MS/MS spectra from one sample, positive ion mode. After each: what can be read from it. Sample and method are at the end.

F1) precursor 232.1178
m/z 71.0494,87 C4H7O+;72.0811,784;74.0968,885;81.0702,159 C6H9+;84.9598,546;85.0650,98 C5H9O+;93.0703,116 C7H9+;95.0492,524 C6H7O+;95.0856,118 C7H11+;97.0650,131 C6H9O+;99.0443,506 C5H7O2+;109.0651,498 C7H9O+;111.0807,453 C7H11O+;113.0598,439 C6H9O2+;123.0804,97;125.0602,106 C7H9O2+;127.0755,357 C7H11O2+;137.0595,370 C8H9O2+ (C2H9NO3 lost);137.0964,91 C9H13O+ (CH5NO4 lost);139.0750,147 C8H11O2+ (C2H7NO3 lost);141.0903,98 C8H13O2+ (C2H5NO3 lost);151.0757,487 C9H11O2+ (CH7NO3 lost);155.0703,330 C8H11O3+ (C2H7NO2 lost);158.9280,126;161.0959,112;169.0863,288 C9H13O3+ (CH5NO2 lost);174.1272,87;176.9381,317;179.0700,340 C10H11O3+ (2 H2O + NH3 lost);179.1065,483;197.0811,1000 C10H13O4+ (H2O + NH3 lost);204.9335,386;208.9556,368;215.0909,406 C10H15O5+ (NH3 lost);222.9449,127;226.9659,111
Ion formula C10H18NO5+; adduct and structure open. RT = 1.2 min

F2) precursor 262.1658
m/z 81.0698,104 C6H9+;83.0496,109 C5H7O+;84.0448,98;84.9599,130;86.0966,298;90.9767,93;95.0493,866 C6H7O+;99.0442,292 C5H7O2+;107.0854,193 C8H11+;109.0654,477 C7H9O+;121.1013,93;123.0805,220;127.0753,644 C7H11O2+;132.1021,111;139.0757,116 C8H11O2+;149.0963,436 C10H13O+;151.0757,1000 C9H11O2+;153.0910,260 C9H13O2+;163.1123,228 C11H15O+ (CH9NO4 lost);167.1069,336 C10H15O2+ (C2H9NO3 lost);169.0861,234 C9H13O3+ (C3H11NO2 lost);175.0283,120;181.0861,211 C10H13O3+ (C2H11NO2 lost);191.1072,373 C12H15O2+ (H9NO3 lost);197.0477,258;199.0969,246 C10H15O4+ (C2H9NO lost);209.1176,904 C12H17O3+ (2 H2O + NH3 lost);215.0599,720;216.0631,234;217.0759,84;221.0784,260;227.0916,354;227.1285,374 C12H19O4+ (H2O + NH3 lost);233.0693,384;239.0408,104;243.0543,235
Ion formula C12H24NO5+; adduct and structure open. RT = 1.2 min

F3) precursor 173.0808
m/z 56.9654,41;67.0547,92 C5H7+;69.0703,46 C5H9+;71.0495,71 C4H7O+;79.0546,55 C6H7+ (C2H6O4 lost);81.0701,458 C6H9+ (C2H4O4 lost);85.0287,46 C4H5O2+ (C4H8O2 lost);85.0650,85 C5H9O+ (C3H4O3 lost);93.0700,128 C7H9+ (CH4O4 lost);95.0493,132 C6H7O+ (C2H6O3 lost);95.0857,110 C7H11+ (CH2O4 lost);97.0650,352 C6H9O+ (C2H4O3 lost);99.0033,54;99.0442,149 C5H7O2+ (C3H6O2 lost);109.0650,729 C7H9O+ (CH2O2 + H2O lost);109.1014,90;111.0442,236 C6H7O2+ (C2H6O2 lost);111.0807,74 C7H11O+ (CH2O3 lost);113.0597,47 C6H9O2+ (C2H4O2 lost);117.0386,70;122.0193,301;127.0755,371 C7H11O2+ (CH2O2 lost);130.0465,70;130.9669,45;132.0040,99;137.0599,1000 C8H9O2+ (2 H2O lost);137.0958,50;139.0753,127;148.9772,118;149.9409,79;149.9607,49;150.0144,547;155.0706,195 C8H11O3+ (H2O lost);155.1069,243;157.0864,81;173.0809,157 C8H13O4+ (precursor)
Ion formula C8H13O4+; adduct and structure open. RT = 1.2 min

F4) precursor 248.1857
m/z 81.0702,57 C6H9+;83.0493,54 C5H7O+;84.9598,212;85.0650,589 C5H9O+;93.0702,55 C7H9+;95.0492,74 C6H7O+;95.0854,50 C7H11+;99.0441,64 C5H7O2+;101.0598,45 C5H9O2+;107.0856,157 C8H11+;109.0649,226 C7H9O+;111.0804,160 C7H11O+;121.1012,195;123.0810,58;124.0871,51;125.0963,234;131.0859,60 C10H11+;135.0804,71;137.0596,75;139.1119,69 C9H15O+;141.0546,75;149.0964,200 C10H13O+ (C2H13NO3 lost);153.0913,178 C9H13O2+ (C3H13NO2 lost);155.0704,59;161.0124,50;165.0909,46;167.1070,1000 C10H15O2+ (C2H11NO2 lost);171.1018,109 C9H15O3+ (C3H11NO lost);185.1174,332 C10H17O3+ (C2H9NO lost);192.9108,204;195.1017,323;210.9216,59;213.0752,119;213.1126,172;221.0766,61;224.9273,227
Likely formula C12H22O4 ([M+NH4]+, ion C12H26NO4+). RT = 1.2 min

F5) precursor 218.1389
m/z 99.0442,271 C5H7O2+;123.0805,82;125.0599,46 C7H9O2+ (C3H11NO2 lost);127.0755,60 C7H11O2+ (C3H9NO2 lost);137.0961,56 C9H13O+ (CH7NO3 lost);141.0909,51 C8H13O2+ (C2H7NO2 lost);155.1068,134 C9H15O2+ (CH5NO2 lost);165.0912,224 C10H13O2+ (2 H2O + NH3 lost);183.1018,1000 C10H15O3+ (H2O + NH3 lost)
Likely formula C10H16O4 ([M+NH4]+, ion C10H20NO4+). RT = 1.3 min.
Chance of each structure for C10H16O4 [M+NH4]+: 6,9-dioxo-decanoic acid, CC(=O)CCC(=O)CCCCC(=O)O 18%; not listed 82%

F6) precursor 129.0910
m/z 55.0184,176 C3H3O+ (C4H10O lost);55.0548,78 C4H7+ (C3H6O2 lost);56.9654,43;59.0497,51 C3H7O+ (C4H6O lost);69.0703,73 C5H9+ (C2H4O2 lost);71.0495,1000 C4H7O+ (C3H6O lost);83.0858,173 C6H11+ (CH2O2 lost);86.0066,55;88.9527,53;97.0078,68;111.0806,115 C7H11O+ (H2O lost)
Likely formula C7H12O2 ([M+H]+, ion C7H13O2+). RT = 1.3 min

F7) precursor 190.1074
m/z 81.0702,111 C6H9+;99.0441,52 C5H7O2+ (C3H9NO2 lost);105.9631,258;109.0649,130 C7H9O+ (CH7NO3 lost);111.0441,83 C6H7O2+ (C2H9NO2 lost);116.9661,71;121.9663,157;127.0753,158 C7H11O2+ (CH5NO2 lost);137.0598,891 C8H9O2+ (2 H2O + NH3 lost);139.9825,97;148.9770,46;149.9527,66;155.0704,370 C8H11O3+ (H2O + NH3 lost);166.9802,43;167.9637,47;167.9773,178;168.0361,58;173.0811,1000 C8H13O4+ (NH3 lost);174.0851,48
Likely formula C8H12O4 ([M+NH4]+, ion C8H16NO4+). RT = 1.3 min

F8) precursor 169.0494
m/z 81.0337,57 C5H5O+ (C3H4O3 lost);81.0701,95 C6H9+ (C2O4 lost);84.9599,84;95.0857,77;105.0700,53;107.9600,47;109.0286,409 C6H5O2+ (C2H4O2 lost);109.0650,172;111.0442,117 C6H7O2+ (C2H2O2 lost);123.0806,156;126.0313,203 C6H6O3+•;133.0648,86;137.0235,54 C7H5O3+ (CH4O lost);141.0547,1000 C7H9O3+ (CO lost);142.0583,41;151.0757,110;154.0265,69;169.0498,606 C8H9O4+ (precursor)
Likely formula C8H8O4 ([M+H]+, ion C8H9O4+). RT = 1.4 min.
Chance of each structure for C8H8O4 [M+H]+: 2,6-Dimethoxyquinone, COC1=CC(=O)C=C(OC)C1=O 10%; (4-methoxy-6-oxocyclohexa-1,3-dien-1-yl) formate, COC1=CC=C(OC=O)C(=O)C1 8%; (4-hydroxy-3-methoxyphenyl) formate, COc1cc(OC=O)ccc1O 7%; not listed 75%

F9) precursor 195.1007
m/z 55.0184,68 C3H3O+;56.9653,86;58.0657,279;84.9598,73;89.0599,344;91.0543,82 C7H7+;93.0702,173 C7H9+;95.0492,85 C6H7O+;105.0700,88 C8H9+ (C3H6O3 lost);107.0490,105 C7H7O+ (C4H8O2 lost);107.0857,385 C8H11+ (C3H4O3 lost);109.9588,438;113.9639,253;121.1016,169;131.0857,207 C10H11+ (CH2O2 + H2O lost);131.9743,135;133.0859,41;133.1012,65;135.0442,1000 C8H7O2+ (C3H8O lost);135.0805,295;136.0475,104;138.0663,188;141.0547,65 C7H9O3+ (C4H6 lost);149.0600,96 C9H9O2+ (C2H6O lost);149.0964,460 C10H13O+ (CH2O2 lost);149.9613,76;153.0912,107 C9H13O2+ (C2H2O lost);153.9488,108;163.0396,72;171.9590,40;172.9530,170;172.9771,75;177.0542,40;177.0908,345 C11H13O2+ (H2O lost);195.1008,844 C11H15O3+ (precursor)
Likely formula C11H14O3 ([M+H]+, ion C11H15O3+). RT = 1.4 min

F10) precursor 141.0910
m/z 55.0184,83 C3H3O+ (C5H10O lost);55.0548,48 C4H7+ (C4H6O2 lost);56.9653,65;57.0341,69 C3H5O+ (C5H8O lost);67.0546,100 C5H7+ (C3H6O2 lost);71.0495,50 C4H7O+ (C4H6O lost);72.9375,115;74.0967,48;79.0545,81 C6H7+ (C2H6O2 lost);81.0701,1000 C6H9+ (C2H4O2 lost);85.0286,449 C4H5O2+ (C4H8 lost);90.9477,70;95.0492,114 C6H7O+ (C2H6O lost);95.0856,741 C7H11+ (CH2O2 lost);97.0649,742 C6H9O+ (C2H4O lost);99.0805,73 C6H11O+ (C2H2O lost);113.0962,70 C7H13O+ (CO lost);113.9638,303;116.9657,59;123.0805,429;130.0465,52;131.9743,155;141.0911,286 C8H13O2+ (precursor)
Ion formula C8H13O2+; adduct and structure open. RT = 1.4 min

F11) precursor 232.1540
m/z 71.0495,98 C4H7O+;81.0701,48 C6H9+;93.0700,51 C7H9+;95.0493,67 C6H7O+;97.0650,53 C6H9O+;99.0443,88 C5H7O2+;107.0497,96 C7H7O+;107.0856,58 C8H11+;109.0651,112 C7H9O+;111.0807,83 C7H11O+;133.1012,63;137.0598,76 C8H9O2+ (C3H13NO2 lost);137.0965,50 C9H13O+ (C2H9NO3 lost);151.0757,53 C9H11O2+ (C2H11NO2 lost);151.1119,41 C10H15O+ (CH7NO3 lost);153.0914,50 C9H13O2+ (C2H9NO2 lost);161.0964,193 C11H13O+ (H9NO3 lost);169.0862,106 C9H13O3+ (C2H9NO lost);179.1069,1000 C11H15O2+ (2 H2O + NH3 lost);180.1103,53;197.0815,94;197.1174,324 C11H17O3+ (H2O + NH3 lost);215.0916,51
Likely formula C11H18O4 ([M+NH4]+, ion C11H22NO4+). RT = 1.5 min

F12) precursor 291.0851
m/z 123.0442,489 C7H7O2+;139.0391,1000 C7H7O3+;147.0442,161 C9H7O2+;165.0549,144 C9H9O3+;179.0704,40 C10H11O3+;207.0657,85 C11H11O4+ (C4H4O2 lost);291.0883,51 C15H15O6+ (precursor)
Neutral formula C15H14O6 ([M+H]+); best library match epicatechin, SMILES c1(O)cc(O)cc2c1CC(O)C(c1ccc(O)c(O)c1)O2. The isomer 3`,4,4`,5,7-Pentahydroxyflavan (Oc1cc(O)c2c(c1)OC(c1ccc(O)c(O)c1)CC2O) fits about as well. RT = 1.5 min

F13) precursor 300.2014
m/z 89.0599,1000 C4H9O2+ (*CCOCCO);133.0861,564;177.1124,167;283.1750,399 C12H27O7+ (NH3 lost)
Hexaethylene glycol, OCCOCCOCCOCCOCCOCCO; C12H26O7, [M+NH4]+. No standard was run. Likely class: Organooxygen compounds. RT = 1.5 min.
Chance of each structure for C12H26O7 [M+NH4]+: Hexaethylene glycol, OCCOCCOCCOCCOCCOCCO 94%; not listed 6%

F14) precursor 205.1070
m/z 79.0544,78 C6H7+;81.0702,137 C6H9+;95.0857,212 C7H11+;105.0701,90 C8H9+;123.0806,1000;141.0912,161 C8H13O2+ (CH2O2 + H2O lost);151.0756,573 C9H11O2+ (3 H2O lost);169.0862,338 C9H13O3+ (2 H2O lost);187.0967,255 C9H15O4+ (H2O lost)
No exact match. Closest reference: Hydroxysebacic acid, O=C(O)CCCCCCC(O)CC(=O)O ([M+H]+ 219.1227), shifted by -14.0157 (-CH2). Ion C9H17O5+, neutral C9H16O5. The link is tentative. RT = 1.5 min

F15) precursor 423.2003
m/z 123.0443,160 C7H7O2+;139.0392,257 C7H7O3+;165.0549,65 C9H9O3+;223.0946,1000 C10H16NaO4+;291.0865,72
Ion formula C20H32NaO8+; adduct and structure open. RT = 1.5 min

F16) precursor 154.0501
m/z 72.9375,123;90.9478,50;93.0700,41;95.0493,151 C6H7O+ (CHNO2 lost);99.0442,48 C5H7O2+ (C2HNO lost);112.0394,322 C5H6NO2+ (C2H2O lost);113.9638,285;131.9744,154;140.0343,1000 C6H6NO3+ (CH2 lost);154.0501,116 C7H8NO3+ (precursor)
Likely formula C7H7NO3 ([M+H]+, ion C7H8NO3+). RT = 1.6 min

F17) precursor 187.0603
m/z 79.0545,58 C6H7+;81.0702,176 C6H9+;95.0857,188;105.0700,70;109.0287,66 C6H5O2+ (C2H6O3 lost);109.0650,103 C7H9O+ (CH2O4 lost);111.0445,80 C6H7O2+ (C2H4O3 lost);123.0806,602;126.0632,91;127.0391,490 C6H7O3+ (C2H4O2 lost);127.0754,42;141.0547,208 C7H9O3+ (CH2O2 lost);141.0911,93;151.0756,337;153.0548,40;154.0582,249;155.0341,1000 C7H7O4+ (CH4O lost);155.0654,46;169.0862,173;187.0611,43 C8H11O5+ (precursor)
Likely formula C8H10O5 ([M+H]+, ion C8H11O5+). RT = 1.6 min.
Chance of each structure for C8H10O5 [M+H]+: methyl 2-(3-methoxy-5-oxo-2H-furan-2-yl)acetate, COC(=O)CC1OC(=O)C=C1OC 18%; not listed 82%

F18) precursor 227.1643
m/z 69.0339,165 C4H5O+;71.0495,156 C4H7O+;81.0702,82 C6H9+;85.0650,145 C5H9O+;93.0702,105 C7H9+;95.0493,91 C6H7O+;95.0856,108 C7H11+;97.0649,100 C6H9O+;99.0442,278 C5H7O2+;99.0806,107 C6H11O+;107.0857,139 C8H11+;109.0649,159 C7H9O+;109.1014,281 C8H13+;111.0804,97 C7H11O+;121.1014,146;123.0806,331;125.0600,168 C7H9O2+;125.0963,1000;127.0756,99 C7H11O2+;127.1118,89 C8H15O+;131.0858,82 C10H11+ (C3H12O3 lost);133.1013,107;135.0803,86;149.0964,160 C10H13O+ (C3H10O2 lost);151.0761,98;151.1121,327 C10H15O+ (C3H8O2 lost);153.0913,108 C9H13O2+ (C4H10O lost);163.1122,84 C11H15O+ (C2H8O2 lost);167.0707,249;167.1070,87 C10H15O2+ (C3H8O lost);173.1331,88 C13H17+ (3 H2O lost);181.1224,96 C11H17O2+ (C2H6O lost);191.1071,88;191.1434,125 C13H19O+ (2 H2O lost);209.1180,92;209.1538,282 C13H21O2+ (H2O lost)
Likely formula C13H22O3 ([M+H]+, ion C13H23O3+). RT = 1.6 min

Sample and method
Species: Homo sapiens
Instrument: Q Exactive
Preparation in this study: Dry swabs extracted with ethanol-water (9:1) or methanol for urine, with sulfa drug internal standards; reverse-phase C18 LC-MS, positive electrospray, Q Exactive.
Extract: ethanol-water (9:1)
Material: arm skin
Clinical group: healthy
Method: C18 positive ESI, Q Exactive
Project: Amerindians UrbanizationGradient
Keywords: feces, urine, skin, urban
